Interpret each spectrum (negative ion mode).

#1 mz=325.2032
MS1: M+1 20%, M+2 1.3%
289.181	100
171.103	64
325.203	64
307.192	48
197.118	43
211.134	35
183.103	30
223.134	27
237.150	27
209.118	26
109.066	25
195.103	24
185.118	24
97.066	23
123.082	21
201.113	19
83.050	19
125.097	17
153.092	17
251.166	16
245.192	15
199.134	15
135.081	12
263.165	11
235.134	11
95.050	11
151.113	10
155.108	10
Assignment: Ion formula C18H29O5-; adduct and structure open. RT = 52 s CE 30.
Assigned peaks: m/z 83.050 C5H7O-; m/z 95.050 C6H7O-; m/z 97.066 C6H9O-; m/z 109.066 C7H9O-; m/z 123.082 C8H11O-; m/z 125.097 C8H13O-; m/z 135.081 C9H11O- loss of C9H18O4; m/z 151.113 C10H15O- loss of C8H14O4; m/z 153.092 C9H13O2- loss of C9H16O3; m/z 155.108 C9H15O2- loss of C9H14O3; m/z 171.103 C9H15O3- loss of C9H14O2; m/z 183.103 C10H15O3- loss of C8H14O2; m/z 185.118 C10H17O3- loss of C8H12O2; m/z 195.103 C11H15O3- loss of C7H14O2; m/z 197.118 C11H17O3- loss of C7H12O2; m/z 199.134 C11H19O3- loss of C7H10O2; m/z 201.113 C10H17O4- loss of C8H12O; m/z 209.118 C12H17O3- loss of C6H12O2; m/z 211.134 C12H19O3- loss of C6H10O2; m/z 223.134 C13H19O3- loss of C5H10O2; m/z 235.134 C14H19O3- loss of C4H10O2; m/z 237.150 C14H21O3- loss of C4H8O2; m/z 245.192 C17H25O- loss of CH4O4; m/z 251.166 C15H23O3- loss of C3H6O2; m/z 263.165 C16H23O3- loss of C2H6O2; m/z 289.181 C18H25O3- loss of 2 H2O; m/z 307.192 C18H27O4- loss of H2O; m/z 325.203 C18H29O5- (precursor)

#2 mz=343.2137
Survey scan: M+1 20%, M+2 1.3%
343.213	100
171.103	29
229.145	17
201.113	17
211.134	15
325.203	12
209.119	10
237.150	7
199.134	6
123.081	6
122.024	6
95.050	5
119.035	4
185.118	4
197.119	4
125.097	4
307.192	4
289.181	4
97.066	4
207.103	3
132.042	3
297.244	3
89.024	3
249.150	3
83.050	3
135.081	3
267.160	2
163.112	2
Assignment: Ion formula C18H31O6-; adduct and structure open. Class: Fatty Acyls. RT = 43 s CE 30.
Assigned peaks: m/z 83.050 C5H7O-; m/z 89.024 C3H5O3-; m/z 95.050 C6H7O-; m/z 97.066 C6H9O-; m/z 119.035 C4H7O4-; m/z 123.081 C8H11O-; m/z 125.097 C8H13O-; m/z 135.081 C9H11O-; m/z 163.112 C11H15O- loss of C7H16O5; m/z 171.103 C9H15O3- loss of C9H16O3; m/z 185.118 C10H17O3- loss of C8H14O3; m/z 197.119 C11H17O3- loss of C7H14O3; m/z 199.134 C11H19O3- loss of C7H12O3; m/z 201.113 C10H17O4- loss of C8H14O2; m/z 209.119 C12H17O3- loss of C6H14O3; m/z 211.134 C12H19O3- loss of C6H12O3; m/z 229.145 C12H21O4- loss of C6H10O2; m/z 237.150 C14H21O3- loss of C4H10O3; m/z 249.150 C15H21O3- loss of C3H10O3; m/z 267.160 C15H23O4- loss of C3H8O2; m/z 289.181 C18H25O3- loss of 3 H2O; m/z 307.192 C18H27O4- loss of 2 H2O; m/z 325.203 C18H29O5- loss of H2O; m/z 343.213 C18H31O6- (precursor)

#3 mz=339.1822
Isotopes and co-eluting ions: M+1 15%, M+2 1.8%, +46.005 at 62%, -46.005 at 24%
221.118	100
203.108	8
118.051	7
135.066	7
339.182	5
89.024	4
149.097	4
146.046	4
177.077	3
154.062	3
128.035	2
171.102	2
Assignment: Ion formula C18H27O6-; adduct and structure open. RT = 47 s CE 30.
Assigned peaks: m/z 89.024 C3H5O3-; m/z 135.066 C5H11O4-; m/z 203.108 C13H15O2- loss of C5H12O4; m/z 221.118 C13H17O3- loss of C5H10O3; m/z 339.182 C18H27O6- (precursor)

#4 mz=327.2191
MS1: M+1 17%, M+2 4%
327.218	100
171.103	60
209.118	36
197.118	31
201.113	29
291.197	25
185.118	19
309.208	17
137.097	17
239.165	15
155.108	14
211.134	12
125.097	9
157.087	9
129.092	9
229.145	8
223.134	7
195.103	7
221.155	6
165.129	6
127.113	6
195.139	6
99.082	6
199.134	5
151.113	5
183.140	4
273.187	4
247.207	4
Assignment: Ion C18H31O5-, likely [M-H]- of C18H32O5; structure open. RT = 52 s CE 30.
Assigned peaks: m/z 99.082 C6H11O-; m/z 125.097 C8H13O-; m/z 127.113 C8H15O-; m/z 129.092 C7H13O2- loss of C11H18O3; m/z 137.097 C9H13O- loss of C9H18O4; m/z 151.113 C10H15O- loss of C8H16O4; m/z 155.108 C9H15O2- loss of C9H16O3; m/z 157.087 C8H13O3- loss of C10H18O2; m/z 165.129 C11H17O- loss of C7H14O4; m/z 171.103 C9H15O3- loss of C9H16O2; m/z 183.140 C11H19O2- loss of C7H12O3; m/z 185.118 C10H17O3- loss of C8H14O2; m/z 195.103 C11H15O3- loss of C7H16O2; m/z 195.139 C12H19O2- loss of C6H12O3; m/z 197.118 C11H17O3- loss of C7H14O2; m/z 199.134 C11H19O3- loss of C7H12O2; m/z 201.113 C10H17O4- loss of C8H14O; m/z 209.118 C12H17O3- loss of C6H14O2; m/z 211.134 C12H19O3- loss of C6H12O2; m/z 221.155 C14H21O2- loss of C4H10O3; m/z 223.134 C13H19O3- loss of C5H12O2; m/z 229.145 C12H21O4- loss of C6H10O; m/z 239.165 C14H23O3- loss of C4H8O2; m/z 247.207 C17H27O- loss of CH4O4; m/z 273.187 C18H25O2- loss of 3 H2O; m/z 291.197 C18H27O3- loss of 2 H2O; m/z 309.208 C18H29O4- loss of H2O; m/z 327.218 C18H31O5- (precursor)

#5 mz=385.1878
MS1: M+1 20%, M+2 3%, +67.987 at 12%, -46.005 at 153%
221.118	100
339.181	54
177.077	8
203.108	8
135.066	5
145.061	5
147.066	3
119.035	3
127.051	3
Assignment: Ion formula C19H29O8-; adduct and structure open. RT = 48 s CE 30.
Assigned peaks: m/z 135.066 C5H11O4-; m/z 177.077 C7H13O5-; m/z 203.108 C13H15O2- loss of C6H14O6; m/z 221.118 C13H17O3- loss of C6H12O5; m/z 339.181 C18H27O6- loss of CH2O2

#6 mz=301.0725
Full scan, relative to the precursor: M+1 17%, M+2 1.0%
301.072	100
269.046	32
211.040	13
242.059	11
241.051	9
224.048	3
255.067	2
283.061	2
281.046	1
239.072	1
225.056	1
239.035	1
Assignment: Ion formula C16H13O6-; adduct and structure open. RT = 52 s CE 30.
Assigned peaks: m/z 211.040 C13H7O3- loss of C3H6O3; m/z 241.051 C14H9O4- loss of C2H4O2; m/z 242.059 C14H10O4-•; m/z 255.067 C15H11O4- loss of CH2O2; m/z 269.046 C15H9O5- loss of CH4O; m/z 283.061 C16H11O5- loss of H2O; m/z 301.072 C16H13O6- (precursor)

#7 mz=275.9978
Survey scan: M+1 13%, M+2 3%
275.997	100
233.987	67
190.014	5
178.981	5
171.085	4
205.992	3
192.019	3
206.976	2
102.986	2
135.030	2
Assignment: Ion C12H6NO5S-, likely [M-H]- of C12H7NO5S; structure open. RT = 49 s CE 30.

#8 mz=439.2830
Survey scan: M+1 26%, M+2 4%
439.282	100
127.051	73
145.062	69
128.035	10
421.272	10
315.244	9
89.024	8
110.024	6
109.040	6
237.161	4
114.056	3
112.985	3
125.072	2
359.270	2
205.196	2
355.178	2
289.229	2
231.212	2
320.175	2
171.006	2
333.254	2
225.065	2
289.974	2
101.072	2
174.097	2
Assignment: Ion C23H39N2O6-, likely [M-H]- of C23H40N2O6; structure open. Class: Carboxylic acids and derivatives. RT = 43 s CE 30.
Assigned peaks: m/z 89.024 C3H5O3-; m/z 109.040 C5H5N2O-; m/z 110.024 C5H4NO2-; m/z 114.056 C5H8NO2-; m/z 127.051 C5H7N2O2-; m/z 128.035 C5H6NO3-; m/z 145.062 C5H9N2O3-; m/z 237.161 C13H21N2O2-; m/z 315.244 C20H31N2O- loss of C3H8O5; m/z 421.272 C23H37N2O5- loss of H2O; m/z 439.282 C23H39N2O6- (precursor)

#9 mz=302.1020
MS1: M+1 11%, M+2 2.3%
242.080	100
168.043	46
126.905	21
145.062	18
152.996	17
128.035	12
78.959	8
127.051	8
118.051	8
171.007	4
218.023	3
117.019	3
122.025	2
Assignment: Level 3: C8H20NO6P | [M+HCOO]- | Glycero-3-phosphocholine or isomer | C[N+](C)(C)CCOP(=O)([O-])OCC(O)CO. (Lipids and lipid-like molecules / Glycerophospholipids). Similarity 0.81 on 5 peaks. RT = 38 s CE 30.
Assigned peaks: m/z 78.959 O3P-; m/z 152.996 C3H6O5P- loss of C6H15NO3; m/z 168.043 C4H11NO4P- loss of C5H10O4; m/z 171.007 C3H8O6P- loss of C6H13NO2; m/z 242.080 C7H17NO6P- loss of C2H4O2

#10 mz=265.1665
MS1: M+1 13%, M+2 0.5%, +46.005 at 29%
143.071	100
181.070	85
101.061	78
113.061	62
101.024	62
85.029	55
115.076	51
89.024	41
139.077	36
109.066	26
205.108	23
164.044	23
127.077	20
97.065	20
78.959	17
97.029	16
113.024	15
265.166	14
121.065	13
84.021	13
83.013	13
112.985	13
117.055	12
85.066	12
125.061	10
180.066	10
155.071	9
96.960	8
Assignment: Ion C12H25O6-, likely [M-H]- of C12H26O6; structure open. RT = 43 s CE 30.
Assigned peaks: m/z 83.013 C4H3O2- loss of C8H22O4; m/z 85.029 C4H5O2- loss of C8H20O4; m/z 85.066 C5H9O- loss of C7H16O5; m/z 89.024 C3H5O3- loss of C9H20O3; m/z 97.029 C5H5O2- loss of C7H20O4; m/z 97.065 C6H9O- loss of C6H16O5; m/z 101.024 C4H5O3- loss of C8H20O3; m/z 101.061 C5H9O2- loss of C7H16O4; m/z 109.066 C7H9O- loss of C5H16O5; m/z 113.024 C5H5O3- loss of C7H20O3; m/z 113.061 C6H9O2- loss of C6H16O4; m/z 115.076 C6H11O2- loss of C6H14O4; m/z 117.055 C5H9O3- loss of C7H16O3; m/z 121.065 C8H9O- loss of C4H16O5; m/z 125.061 C7H9O2- loss of C5H16O4; m/z 127.077 C7H11O2- loss of C5H14O4; m/z 139.077 C8H11O2- loss of C4H14O4; m/z 143.071 C7H11O3- loss of C5H14O3; m/z 205.108 C9H17O5- loss of C3H8O; m/z 265.166 C12H25O6- (precursor)

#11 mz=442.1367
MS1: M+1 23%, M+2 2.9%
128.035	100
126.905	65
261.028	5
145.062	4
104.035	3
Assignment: No annotation. RT = 40 s CE 30.

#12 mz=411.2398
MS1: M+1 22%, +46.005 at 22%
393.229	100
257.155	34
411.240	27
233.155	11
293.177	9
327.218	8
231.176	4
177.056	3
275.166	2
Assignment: Ion C22H35O7-, likely [M-H]- of C22H36O7; structure open. RT = 53 s CE 30.
Assigned peaks: m/z 233.155 C15H21O2- loss of C7H14O5; m/z 293.177 C17H25O4- loss of C5H10O3; m/z 327.218 C18H31O5- loss of C4H4O2; m/z 393.229 C22H33O6- loss of H2O; m/z 411.240 C22H35O7- (precursor)

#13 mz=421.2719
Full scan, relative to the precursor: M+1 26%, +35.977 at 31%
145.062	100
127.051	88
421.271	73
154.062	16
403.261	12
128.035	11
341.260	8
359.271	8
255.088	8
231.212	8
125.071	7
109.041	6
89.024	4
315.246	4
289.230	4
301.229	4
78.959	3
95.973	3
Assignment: Ion formula C23H37N2O5-; adduct and structure open. Class: Carboxylic acids and derivatives. RT = 53 s CE 30.
Assigned peaks: m/z 89.024 C3H5O3-; m/z 109.041 C5H5N2O-; m/z 125.071 C6H9N2O-; m/z 127.051 C5H7N2O2-; m/z 128.035 C5H6NO3-; m/z 145.062 C5H9N2O3-; m/z 231.212 C17H27- loss of C6H10N2O5; m/z 341.260 C22H33N2O- loss of CH4O4; m/z 359.271 C22H35N2O2- loss of CH2O3; m/z 403.261 C23H35N2O4- loss of H2O; m/z 421.271 C23H37N2O5- (precursor)

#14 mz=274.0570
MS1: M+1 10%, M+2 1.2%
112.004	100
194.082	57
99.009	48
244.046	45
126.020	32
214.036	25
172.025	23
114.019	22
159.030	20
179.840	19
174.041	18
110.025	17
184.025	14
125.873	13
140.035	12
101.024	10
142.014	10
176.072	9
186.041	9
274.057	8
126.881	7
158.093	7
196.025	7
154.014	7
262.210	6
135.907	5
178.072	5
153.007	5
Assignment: Ion formula C10H12NO8-; adduct and structure open. RT = 32 s CE 30.
Assigned peaks: m/z 99.009 C4H3O3- loss of C6H9NO5; m/z 101.024 C4H5O3- loss of C6H7NO5; m/z 110.025 C5H4NO2- loss of C5H8O6; m/z 112.004 C4H2NO3- loss of C6H10O5; m/z 114.019 C4H4NO3- loss of C6H8O5; m/z 126.020 C5H4NO3- loss of C5H8O5; m/z 140.035 C6H6NO3- loss of C4H6O5; m/z 142.014 C5H4NO4- loss of C5H8O4; m/z 154.014 C6H4NO4- loss of C4H8O4; m/z 159.030 C6H7O5- loss of C4H5NO3; m/z 172.025 C6H6NO5- loss of C4H6O3; m/z 174.041 C6H8NO5- loss of C4H4O3; m/z 184.025 C7H6NO5- loss of C3H6O3; m/z 186.041 C7H8NO5- loss of C3H4O3; m/z 196.025 C8H6NO5- loss of C2H6O3; m/z 214.036 C8H8NO6- loss of C2H4O2; m/z 244.046 C9H10NO7- loss of CH2O; m/z 274.057 C10H12NO8- (precursor)

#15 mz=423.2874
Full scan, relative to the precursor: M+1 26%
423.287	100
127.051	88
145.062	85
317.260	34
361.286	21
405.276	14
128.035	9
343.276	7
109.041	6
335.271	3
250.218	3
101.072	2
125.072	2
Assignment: Ion C23H39N2O5-, likely [M-H]- of C23H40N2O5; structure open. Class: Carboxylic acids and derivatives. RT = 52 s CE 30.
Assigned peaks: m/z 109.041 C5H5N2O-; m/z 127.051 C5H7N2O2-; m/z 128.035 C5H6NO3-; m/z 145.062 C5H9N2O3-; m/z 317.260 C20H33N2O- loss of C3H6O4; m/z 343.276 C22H35N2O- loss of CH4O4; m/z 361.286 C22H37N2O2- loss of CH2O3; m/z 405.276 C23H37N2O4- loss of H2O; m/z 423.287 C23H39N2O5- (precursor)

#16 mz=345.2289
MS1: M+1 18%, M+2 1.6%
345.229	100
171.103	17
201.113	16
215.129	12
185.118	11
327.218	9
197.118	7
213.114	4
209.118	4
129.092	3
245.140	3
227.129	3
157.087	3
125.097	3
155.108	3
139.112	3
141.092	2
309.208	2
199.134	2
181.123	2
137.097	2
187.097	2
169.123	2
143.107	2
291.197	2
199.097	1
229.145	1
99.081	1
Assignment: Ion C18H33O6-, likely [M-H]- of C18H34O6; structure open. Class: Fatty Acyls. RT = 50 s CE 30.
Assigned peaks: m/z 99.081 C6H11O-; m/z 125.097 C8H13O-; m/z 129.092 C7H13O2-; m/z 137.097 C9H13O-; m/z 139.112 C9H15O-; m/z 141.092 C8H13O2-; m/z 143.107 C8H15O2-; m/z 155.108 C9H15O2- loss of C9H18O4; m/z 157.087 C8H13O3- loss of C10H20O3; m/z 169.123 C10H17O2- loss of C8H16O4; m/z 171.103 C9H15O3- loss of C9H18O3; m/z 181.123 C11H17O2- loss of C7H16O4; m/z 185.118 C10H17O3- loss of C8H16O3; m/z 187.097 C9H15O4- loss of C9H18O2; m/z 197.118 C11H17O3- loss of C7H16O3; m/z 199.097 C10H15O4- loss of C8H18O2; m/z 199.134 C11H19O3- loss of C7H14O3; m/z 201.113 C10H17O4- loss of C8H16O2; m/z 213.114 C11H17O4- loss of C7H16O2; m/z 215.129 C11H19O4- loss of C7H14O2; m/z 227.129 C12H19O4- loss of C6H14O2; m/z 229.145 C12H21O4- loss of C6H12O2; m/z 245.140 C12H21O5- loss of C6H12O; m/z 291.197 C18H27O3- loss of 3 H2O; m/z 309.208 C18H29O4- loss of 2 H2O; m/z 327.218 C18H31O5- loss of H2O; m/z 345.229 C18H33O6- (precursor)
Possible structures for C18H34O6 [M-H]- (probability): CCCCCC(O)C(O)C1OC1C(O)CCCCCCCC(=O)O: 11%; not listed: 89%

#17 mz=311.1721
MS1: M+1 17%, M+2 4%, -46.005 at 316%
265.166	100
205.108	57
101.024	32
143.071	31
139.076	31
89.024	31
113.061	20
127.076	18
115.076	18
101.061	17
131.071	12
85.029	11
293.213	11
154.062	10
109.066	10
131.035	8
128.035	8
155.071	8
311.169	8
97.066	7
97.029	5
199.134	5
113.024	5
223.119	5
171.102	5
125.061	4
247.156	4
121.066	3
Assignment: Ion formula C13H27O8-; adduct and structure open. Another ion of the same compound would help confirm this. RT = 45 s CE 30.
Assigned peaks: m/z 85.029 C4H5O2-; m/z 89.024 C3H5O3-; m/z 97.029 C5H5O2-; m/z 97.066 C6H9O-; m/z 101.024 C4H5O3-; m/z 101.061 C5H9O2-; m/z 109.066 C7H9O-; m/z 113.024 C5H5O3- loss of C8H22O5; m/z 113.061 C6H9O2- loss of C7H18O6; m/z 115.076 C6H11O2- loss of C7H16O6; m/z 127.076 C7H11O2- loss of C6H16O6; m/z 131.035 C5H7O4- loss of C8H20O4; m/z 131.071 C6H11O3- loss of C7H16O5; m/z 139.076 C8H11O2- loss of C5H16O6; m/z 143.071 C7H11O3- loss of C6H16O5; m/z 155.071 C8H11O3- loss of C5H16O5; m/z 171.102 C9H15O3- loss of C4H12O5; m/z 199.134 C11H19O3- loss of C2H8O5; m/z 205.108 C9H17O5- loss of C4H10O3; m/z 223.119 C9H19O6- loss of C4H8O2; m/z 265.166 C12H25O6- loss of CH2O2; m/z 311.169 C13H27O8- (precursor)

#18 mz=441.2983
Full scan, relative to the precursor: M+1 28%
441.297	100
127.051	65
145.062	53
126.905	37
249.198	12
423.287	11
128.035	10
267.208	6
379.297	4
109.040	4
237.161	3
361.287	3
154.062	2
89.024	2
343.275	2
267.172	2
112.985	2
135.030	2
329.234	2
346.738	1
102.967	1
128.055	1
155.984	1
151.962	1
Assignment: Ion C23H41N2O6-, likely [M-H]- of C23H42N2O6; structure open. Class: Carboxylic acids and derivatives. RT = 48 s CE 30.
Assigned peaks: m/z 109.040 C5H5N2O-; m/z 127.051 C5H7N2O2-; m/z 128.035 C5H6NO3-; m/z 145.062 C5H9N2O3-; m/z 237.161 C13H21N2O2-; m/z 249.198 C15H25N2O- loss of C8H16O5; m/z 267.208 C15H27N2O2- loss of C8H14O4; m/z 361.287 C22H37N2O2- loss of CH4O4; m/z 379.297 C22H39N2O3- loss of CH2O3; m/z 423.287 C23H39N2O5- loss of H2O; m/z 441.297 C23H41N2O6- (precursor)

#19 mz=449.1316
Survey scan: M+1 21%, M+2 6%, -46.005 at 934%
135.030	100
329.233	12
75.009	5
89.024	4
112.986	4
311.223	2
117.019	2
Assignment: Ion formula C18H25O13-; adduct and structure open. Another ion of the same compound would help confirm this. RT = 46 s CE 30.
Assigned peaks: m/z 75.009 C2H3O3-; m/z 89.024 C3H5O3-; m/z 135.030 C4H7O5-

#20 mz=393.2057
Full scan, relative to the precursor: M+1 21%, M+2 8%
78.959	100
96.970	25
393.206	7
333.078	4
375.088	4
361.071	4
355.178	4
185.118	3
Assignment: Ion C18H34O7P-, likely [M-H]- of C18H35O7P; structure open. RT = 48 s CE 30.
Assigned peaks: m/z 78.959 O3P-; m/z 96.970 H2O4P-; m/z 393.206 C18H34O7P- (precursor)

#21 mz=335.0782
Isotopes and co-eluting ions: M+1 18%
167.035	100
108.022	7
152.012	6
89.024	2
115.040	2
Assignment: Ion formula C16H15O8-; adduct and structure open. Class: Benzene and substituted derivatives. RT = 47 s CE 30.
Assigned peaks: m/z 167.035 C8H7O4- loss of C8H8O4

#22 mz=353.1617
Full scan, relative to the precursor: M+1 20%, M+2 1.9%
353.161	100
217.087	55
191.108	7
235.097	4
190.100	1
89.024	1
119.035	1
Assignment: Best ion formula, uncertain: C18H25O7-. RT = 48 s CE 30.
Assigned peaks: m/z 191.108 C12H15O2- loss of C6H10O5; m/z 217.087 C13H13O3- loss of C5H12O4; m/z 235.097 C13H15O4- loss of C5H10O3; m/z 353.161 C18H25O7- (precursor)

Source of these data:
Source: Helicoverpa armigera
Instrument: Thermo Fusion Tribrid Orbitrap
Time: mid response (12-24 h)
Medium: artificial diet
Method: negative mode
Treatment: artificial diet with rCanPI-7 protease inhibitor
Material: whole larvae
Sample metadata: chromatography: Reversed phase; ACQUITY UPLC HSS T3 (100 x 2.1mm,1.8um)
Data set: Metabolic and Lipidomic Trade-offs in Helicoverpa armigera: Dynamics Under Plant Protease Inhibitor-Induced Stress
